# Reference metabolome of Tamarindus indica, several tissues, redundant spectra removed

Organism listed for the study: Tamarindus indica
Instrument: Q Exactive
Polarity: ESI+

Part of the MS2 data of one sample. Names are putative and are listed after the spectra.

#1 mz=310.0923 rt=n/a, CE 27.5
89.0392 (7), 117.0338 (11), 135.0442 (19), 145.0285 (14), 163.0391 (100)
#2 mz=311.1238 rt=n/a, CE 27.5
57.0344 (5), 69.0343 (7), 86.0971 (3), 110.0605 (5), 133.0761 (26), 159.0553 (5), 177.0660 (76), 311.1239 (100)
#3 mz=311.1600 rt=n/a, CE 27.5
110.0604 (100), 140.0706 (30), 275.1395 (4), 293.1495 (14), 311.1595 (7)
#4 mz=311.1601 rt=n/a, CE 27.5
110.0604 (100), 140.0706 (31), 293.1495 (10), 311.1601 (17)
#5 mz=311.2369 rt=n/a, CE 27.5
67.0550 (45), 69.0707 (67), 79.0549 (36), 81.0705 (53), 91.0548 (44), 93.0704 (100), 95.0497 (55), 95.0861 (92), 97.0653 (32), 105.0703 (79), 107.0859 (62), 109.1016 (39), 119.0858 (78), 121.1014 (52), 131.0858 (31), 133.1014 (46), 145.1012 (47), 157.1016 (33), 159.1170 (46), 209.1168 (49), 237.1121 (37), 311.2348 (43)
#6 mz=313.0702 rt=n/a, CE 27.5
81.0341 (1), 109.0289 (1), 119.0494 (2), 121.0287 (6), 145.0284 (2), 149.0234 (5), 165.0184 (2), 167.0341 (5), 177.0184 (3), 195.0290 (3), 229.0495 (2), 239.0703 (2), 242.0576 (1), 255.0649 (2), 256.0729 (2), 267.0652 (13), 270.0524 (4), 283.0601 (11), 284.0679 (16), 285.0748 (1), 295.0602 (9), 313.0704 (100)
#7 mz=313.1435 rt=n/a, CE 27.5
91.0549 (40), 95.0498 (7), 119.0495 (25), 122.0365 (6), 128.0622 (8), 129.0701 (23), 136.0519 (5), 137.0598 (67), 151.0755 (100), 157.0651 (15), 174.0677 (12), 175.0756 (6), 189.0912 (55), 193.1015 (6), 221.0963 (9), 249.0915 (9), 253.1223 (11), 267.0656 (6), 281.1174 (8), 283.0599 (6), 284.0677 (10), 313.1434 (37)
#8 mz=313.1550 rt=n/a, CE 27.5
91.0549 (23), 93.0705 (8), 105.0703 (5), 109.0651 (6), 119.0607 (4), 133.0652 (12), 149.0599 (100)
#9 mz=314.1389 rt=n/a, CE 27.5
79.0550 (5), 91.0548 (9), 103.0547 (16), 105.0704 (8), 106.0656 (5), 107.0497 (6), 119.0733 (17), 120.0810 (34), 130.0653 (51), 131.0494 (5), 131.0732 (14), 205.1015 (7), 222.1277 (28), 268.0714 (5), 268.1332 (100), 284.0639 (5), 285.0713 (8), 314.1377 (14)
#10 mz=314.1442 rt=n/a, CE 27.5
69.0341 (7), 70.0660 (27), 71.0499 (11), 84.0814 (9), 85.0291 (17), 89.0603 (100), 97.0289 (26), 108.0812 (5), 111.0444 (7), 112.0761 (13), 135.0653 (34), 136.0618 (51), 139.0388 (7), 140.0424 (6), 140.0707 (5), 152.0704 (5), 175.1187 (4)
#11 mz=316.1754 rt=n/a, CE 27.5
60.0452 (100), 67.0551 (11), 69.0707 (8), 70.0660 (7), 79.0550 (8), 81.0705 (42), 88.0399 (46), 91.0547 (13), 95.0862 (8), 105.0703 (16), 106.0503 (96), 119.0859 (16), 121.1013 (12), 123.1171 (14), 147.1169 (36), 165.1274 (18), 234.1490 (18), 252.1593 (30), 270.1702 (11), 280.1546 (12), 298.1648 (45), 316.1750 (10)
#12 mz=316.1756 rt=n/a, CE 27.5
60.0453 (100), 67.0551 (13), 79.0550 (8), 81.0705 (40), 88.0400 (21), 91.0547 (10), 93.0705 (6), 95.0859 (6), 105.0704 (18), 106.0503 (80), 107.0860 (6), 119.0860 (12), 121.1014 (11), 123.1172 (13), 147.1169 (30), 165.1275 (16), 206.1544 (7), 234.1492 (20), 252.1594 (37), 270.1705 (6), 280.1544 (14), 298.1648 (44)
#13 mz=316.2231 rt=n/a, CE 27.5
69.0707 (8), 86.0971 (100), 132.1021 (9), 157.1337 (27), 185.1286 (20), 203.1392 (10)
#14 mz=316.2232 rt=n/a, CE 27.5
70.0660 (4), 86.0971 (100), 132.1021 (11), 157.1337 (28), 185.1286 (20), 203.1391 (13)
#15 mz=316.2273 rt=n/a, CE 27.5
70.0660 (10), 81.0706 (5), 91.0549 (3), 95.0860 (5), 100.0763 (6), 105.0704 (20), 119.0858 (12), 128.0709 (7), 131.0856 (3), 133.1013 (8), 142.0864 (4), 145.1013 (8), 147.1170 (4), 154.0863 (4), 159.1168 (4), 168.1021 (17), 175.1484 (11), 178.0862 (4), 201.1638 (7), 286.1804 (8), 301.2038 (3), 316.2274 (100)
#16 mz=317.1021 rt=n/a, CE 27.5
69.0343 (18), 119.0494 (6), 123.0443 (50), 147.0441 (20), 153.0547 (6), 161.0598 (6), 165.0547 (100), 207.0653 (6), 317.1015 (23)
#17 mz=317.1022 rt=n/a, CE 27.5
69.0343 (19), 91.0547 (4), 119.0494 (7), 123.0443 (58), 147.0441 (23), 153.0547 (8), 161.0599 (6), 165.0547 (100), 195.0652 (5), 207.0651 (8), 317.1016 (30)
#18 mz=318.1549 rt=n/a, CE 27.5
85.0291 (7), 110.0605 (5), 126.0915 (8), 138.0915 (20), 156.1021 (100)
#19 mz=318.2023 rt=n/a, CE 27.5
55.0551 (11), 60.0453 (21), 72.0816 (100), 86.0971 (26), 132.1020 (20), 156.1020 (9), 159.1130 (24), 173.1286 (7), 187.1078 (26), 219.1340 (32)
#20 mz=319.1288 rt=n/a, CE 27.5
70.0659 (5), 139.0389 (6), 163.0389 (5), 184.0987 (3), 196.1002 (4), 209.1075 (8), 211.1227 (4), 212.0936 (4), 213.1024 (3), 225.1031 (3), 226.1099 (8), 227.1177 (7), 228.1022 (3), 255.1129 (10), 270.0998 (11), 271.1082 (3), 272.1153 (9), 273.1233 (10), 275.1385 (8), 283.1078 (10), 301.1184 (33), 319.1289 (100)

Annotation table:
1 (310.0923): The ion is C14H16NO7+.
Fragment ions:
  m/z 89.0392 C7H5+
  m/z 117.0338 C8H5O+
  m/z 135.0442 C8H7O2+
  m/z 145.0285 C9H5O2+
  m/z 163.0391 C9H7O3+
2 (311.1238): C14H19N2O6+; most likely C14H18N2O6 as [M+H]+. No structure assigned. Class: Benzimidazoles.
Fragment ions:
  m/z 57.0344 C3H5O+
  m/z 69.0343 C4H5O+
  m/z 86.0971 C5H12N+
  m/z 110.0605 C6H8NO+
  m/z 133.0761 C8H9N2+
  m/z 159.0553 C9H7N2O+
  m/z 177.0660 C9H9N2O2+
  m/z 311.1239 C14H19N2O6+ precursor
3 (311.1600): The ion is C15H23N2O5+.
Fragment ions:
  m/z 110.0604 C6H8NO+
  m/z 140.0706 C7H10NO2+
  m/z 275.1395 C15H19N2O3+
  m/z 293.1495 C15H21N2O4+
  m/z 311.1595 C15H23N2O5+ precursor
4 (311.1601): The ion is C15H23N2O5+.
Fragment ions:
  m/z 110.0604 C6H8NO+
  m/z 140.0706 C7H10NO2+
  m/z 293.1495 C15H21N2O4+
  m/z 311.1601 C15H23N2O5+ precursor
5 (311.2369): The ion is C22H31O+.
Ranked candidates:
  Desogestrel, C#CC1(O)CCC2C3CCC4=CCCCC4C3C(=C)CC21CC as [M+H]+: 0.07
  CC(C=CC=C(C)C1=CC2=C(C)CCCC2(C)CCC1)=CC=O as [M+H]+: 0.07
  CC(C=CC=C(C)C1=CC2=C(CCC1)CCCC2(C)C)=CC=O as [M+H]+: 0.06
  CC12Cc3cocc3CC1CCC1C2CCC2(C)C1CCC2(C)O as [M+H-H2O]+: 0.04
  something else: 0.76
Fragment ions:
  m/z 67.0550 C5H7+
  m/z 69.0707 C5H9+
  m/z 79.0549 C6H7+
  m/z 81.0705 C6H9+
  m/z 91.0548 C7H7+
  m/z 93.0704 C7H9+
  m/z 95.0497 C6H7O+
  m/z 95.0861 C7H11+
  m/z 97.0653 C6H9O+
  m/z 105.0703 C8H9+
  m/z 107.0859 C8H11+
  m/z 109.1016 C8H13+
  m/z 119.0858 C9H11+
  m/z 121.1014 C9H13+
  m/z 131.0858 C10H11+
  m/z 133.1014 C10H13+
  m/z 145.1012 C11H13+
  m/z 157.1016 C12H13+
  m/z 159.1170 C12H15+
  m/z 311.2348 C22H31O+ precursor
6 (313.0702): C17H13O6+; most likely C17H12O6 as [M+H]+. No structure assigned.
Fragment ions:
  m/z 81.0341 C5H5O+
  m/z 109.0289 C6H5O2+
  m/z 119.0494 C8H7O+
  m/z 121.0287 C7H5O2+
  m/z 145.0284 C9H5O2+
  m/z 149.0234 C8H5O3+
  m/z 165.0184 C8H5O4+
  m/z 167.0341 C8H7O4+
  m/z 177.0184 C9H5O4+
  m/z 195.0290 C9H7O5+
  m/z 229.0495 C13H9O4+
  m/z 239.0703 C15H11O3+
  m/z 255.0649 C15H11O4+
  m/z 256.0729 C15H12O4+•
  m/z 267.0652 C16H11O4+
  m/z 270.0524 C15H10O5+•
  m/z 283.0601 C16H11O5+
  m/z 284.0679 C16H12O5+•
  m/z 295.0602 C17H11O5+
  m/z 313.0704 C17H13O6+ precursor
7 (313.1435): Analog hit: 1-(4-hydroxy-3-methoxyphenyl)-6-methoxy-2,3-dimethyl-3,4-dihydro-1H-naphthalene-2,7-diol | COc1cc(C2c3cc(O)c(OC)cc3CC(C)C2(C)O)ccc1O | [M+H-H2O]+ | delta -14.0157 | -CH2. That gives C19H21O4+. The link is tentative.
Fragment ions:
  m/z 91.0549 C7H7+
  m/z 119.0495 C8H7O+
  m/z 129.0701 C10H9+
  m/z 137.0598 C8H9O2+
  m/z 151.0755 C9H11O2+
  m/z 157.0651 C11H9O+
  m/z 174.0677 C11H10O2+•
  m/z 175.0756 C11H11O2+
  m/z 189.0912 C12H13O2+
  m/z 313.1434 C19H21O4+ precursor
8 (313.1550): C18H21N2O3+; most likely C18H20N2O3 as [M+H]+. No structure assigned. Class: Benzene and substituted derivatives.
Fragment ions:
  m/z 91.0549 C7H7+
  m/z 93.0705 C7H9+
  m/z 105.0703 C8H9+
  m/z 109.0651 C7H9O+
  m/z 119.0607 C7H7N2+
  m/z 133.0652 C9H9O+
  m/z 149.0599 C9H9O2+
9 (314.1389): C18H19NO4, [M+H]+: C(c1ccccc1)C(NC(Cc1ccccc1)C(=O)O)C(=O)O or an isomer (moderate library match).
Fragment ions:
  m/z 91.0548 C7H7+
  m/z 103.0547 C8H7+
  m/z 106.0656 C7H8N+
  m/z 107.0497 C7H7O+
  m/z 119.0733 C8H9N+•
  m/z 120.0810 C8H10N+
  m/z 130.0653 C9H8N+
  m/z 131.0494 C9H7O+
  m/z 131.0732 C9H9N+•
  m/z 205.1015 C16H13+
  m/z 222.1277 C16H16N+
  m/z 268.1332 C17H18NO2+
  m/z 314.1377 C18H20NO4+ precursor
10 (314.1442): The ion is C11H24NO9+.
Fragment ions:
  m/z 69.0341 C4H5O+
  m/z 71.0499 C4H7O+
  m/z 85.0291 C4H5O2+
  m/z 89.0603 C4H9O2+
  m/z 97.0289 C5H5O2+
  m/z 111.0444 C6H7O2+
  m/z 135.0653 C5H11O4+
  m/z 139.0388 C7H7O3+
  m/z 152.0704 C8H10NO2+
11 (316.1754): C15H26NO6+; most likely C15H25NO6 as [M+H]+. No structure assigned.
Fragment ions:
  m/z 60.0452 C2H6NO+
  m/z 67.0551 C5H7+
  m/z 69.0707 C5H9+
  m/z 70.0660 C4H8N+
  m/z 79.0550 C6H7+
  m/z 81.0705 C6H9+
  m/z 88.0399 C3H6NO2+
  m/z 91.0547 C7H7+
  m/z 95.0862 C7H11+
  m/z 105.0703 C8H9+
  m/z 106.0503 C3H8NO3+
  m/z 119.0859 C9H11+
  m/z 121.1013 C9H13+
  m/z 123.1171 C9H15+
  m/z 147.1169 C11H15+
  m/z 165.1274 C11H17O+
  m/z 234.1490 C14H20NO2+
  m/z 252.1593 C14H22NO3+
  m/z 270.1702 C14H24NO4+
  m/z 280.1546 C15H22NO4+
  m/z 298.1648 C15H24NO5+
  m/z 316.1750 C15H26NO6+ precursor
12 (316.1756): C15H26NO6+; most likely C15H25NO6 as [M+H]+. No structure assigned.
Fragment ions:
  m/z 60.0453 C2H6NO+
  m/z 67.0551 C5H7+
  m/z 79.0550 C6H7+
  m/z 81.0705 C6H9+
  m/z 88.0400 C3H6NO2+
  m/z 91.0547 C7H7+
  m/z 93.0705 C7H9+
  m/z 95.0859 C7H11+
  m/z 105.0704 C8H9+
  m/z 106.0503 C3H8NO3+
  m/z 107.0860 C8H11+
  m/z 119.0860 C9H11+
  m/z 121.1014 C9H13+
  m/z 123.1172 C9H15+
  m/z 147.1169 C11H15+
  m/z 165.1275 C11H17O+
  m/z 206.1544 C13H20NO+
  m/z 234.1492 C14H20NO2+
  m/z 252.1594 C14H22NO3+
  m/z 270.1705 C14H24NO4+
  m/z 280.1544 C15H22NO4+
  m/z 298.1648 C15H24NO5+
13 (316.2231): C15H30N3O4+; most likely C15H29N3O4 as [M+H]+. No structure assigned.
Ranked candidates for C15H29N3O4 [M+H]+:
  Leu-Ala-Leu, CC(C)CC(N)C(=O)NC(C)C(=O)NC(CC(C)C)C(=O)O: 0.13
  something else: 0.87
Fragment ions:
  m/z 69.0707 C5H9+
  m/z 86.0971 C5H12N+
  m/z 132.1021 C6H14NO2+
  m/z 157.1337 C8H17N2O+
  m/z 185.1286 C9H17N2O2+
  m/z 203.1392 C9H19N2O3+
14 (316.2232): C15H30N3O4+; most likely C15H29N3O4 as [M+H]+. No structure assigned.
Ranked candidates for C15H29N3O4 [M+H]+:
  Leu-Ala-Leu, CC(C)CC(N)C(=O)NC(C)C(=O)NC(CC(C)C)C(=O)O: 0.13
  something else: 0.87
Fragment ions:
  m/z 70.0660 C4H8N+
  m/z 86.0971 C5H12N+
  m/z 132.1021 C6H14NO2+
  m/z 157.1337 C8H17N2O+
  m/z 185.1286 C9H17N2O2+
  m/z 203.1391 C9H19N2O3+
15 (316.2273): The ion is C20H30NO2+.
Fragment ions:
  m/z 70.0660 C4H8N+
  m/z 81.0706 C6H9+
  m/z 91.0549 C7H7+
  m/z 95.0860 C7H11+
  m/z 100.0763 C5H10NO+
  m/z 105.0704 C8H9+
  m/z 119.0858 C9H11+
  m/z 128.0709 C6H10NO2+
  m/z 131.0856 C10H11+
  m/z 133.1013 C10H13+
  m/z 142.0864 C7H12NO2+
  m/z 145.1013 C11H13+
  m/z 147.1170 C11H15+
  m/z 154.0863 C8H12NO2+
  m/z 159.1168 C12H15+
  m/z 168.1021 C9H14NO2+
  m/z 175.1484 C13H19+
  m/z 178.0862 C10H12NO2+
  m/z 201.1638 C15H21+
  m/z 286.1804 C18H24NO2+
  m/z 301.2038 C19H27NO2+•
  m/z 316.2274 C20H30NO2+ precursor
16 (317.1021): Level 3: related to the [M+H]+ ion of 3`,4,4`,5,7-Pentahydroxyflavan, Oc1cc(O)c2c(c1)OC(c1ccc(O)c(O)c1)CC2O, with +C2H2 (+26.0157 Da). So [M+H]+ of C17H16O6. Most simply C2H2 more (two carbons and a double bond), position undetermined. The scaffold is a hypothesis.
Fragment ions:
  m/z 119.0494 C8H7O+
  m/z 123.0443 C7H7O2+
  m/z 147.0441 C9H7O2+
  m/z 153.0547 C8H9O3+
  m/z 161.0598 C10H9O2+
  m/z 165.0547 C9H9O3+
  m/z 207.0653 C11H11O4+
  m/z 317.1015 C17H17O6+ precursor
17 (317.1022): Level 3: related to the [M+H]+ ion of 3`,4,4`,5,7-Pentahydroxyflavan, Oc1cc(O)c2c(c1)OC(c1ccc(O)c(O)c1)CC2O, with +C2H2 (+26.0157 Da). Formula C17H16O6, [M+H]+. Reads as C2H2 more (two carbons and a double bond). Treat the relationship as a lead only.
Fragment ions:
  m/z 91.0547 C7H7+
  m/z 119.0494 C8H7O+
  m/z 123.0443 C7H7O2+
  m/z 147.0441 C9H7O2+
  m/z 153.0547 C8H9O3+
  m/z 161.0599 C10H9O2+
  m/z 165.0547 C9H9O3+
  m/z 207.0651 C11H11O4+
  m/z 317.1016 C17H17O6+ precursor
18 (318.1549): Level 3: related to the [M+H]+ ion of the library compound, COc1ccc(NCC(O)C(O)C(OC2OC(CO)C(O)C(O)C2O)C(O)CO)cc1, with -C5H8O4 (-132.0423 Da). So [M+H]+ of C14H23NO7. The formula is firmer than the structure.
Fragment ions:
  m/z 85.0291 C4H5O2+
  m/z 138.0915 C8H12NO+
  m/z 156.1021 C8H14NO2+
19 (318.2023): C14H28N3O5+; most likely C14H27N3O5 as [M+H]+. No structure assigned. Class: Polypeptides.
Ranked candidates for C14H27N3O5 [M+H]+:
  Val-Ser-Leu, CC(C)CC(NC(=O)C(CO)NC(=O)C(N)C(C)C)C(=O)O: 0.30
  Val-Ser-Ile, CCC(C)C(NC(=O)C(CO)NC(=O)C(N)C(C)C)C(=O)O: 0.09
  something else: 0.61
Fragment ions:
  m/z 55.0551 C4H7+
  m/z 60.0453 C2H6NO+
  m/z 72.0816 C4H10N+
  m/z 86.0971 C5H12N+
  m/z 132.1020 C6H14NO2+
  m/z 156.1020 C8H14NO2+
  m/z 159.1130 C7H15N2O2+
  m/z 173.1286 C8H17N2O2+
  m/z 187.1078 C8H15N2O3+
  m/z 219.1340 C9H19N2O4+
20 (319.1288): C16H19N2O5+; most likely C16H18N2O5 as [M+H]+. No structure assigned.
Fragment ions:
  m/z 70.0659 C4H8N+
  m/z 139.0389 C7H7O3+
  m/z 163.0389 C9H7O3+
  m/z 196.1002 C13H12N2+•
  m/z 209.1075 C14H13N2+
  m/z 211.1227 C14H15N2+
  m/z 213.1024 C13H13N2O+
  m/z 225.1031 C14H13N2O+
  m/z 226.1099 C14H14N2O+•
  m/z 227.1177 C14H15N2O+
  m/z 228.1022 C14H14NO2+
  m/z 255.1129 C15H15N2O2+
  m/z 270.0998 C15H14N2O3+•
  m/z 271.1082 C15H15N2O3+
  m/z 272.1153 C15H16N2O3+•
  m/z 273.1233 C15H17N2O3+
  m/z 275.1385 C15H19N2O3+
  m/z 283.1078 C16H15N2O3+
  m/z 301.1184 C16H17N2O4+
  m/z 319.1289 C16H19N2O5+ precursor
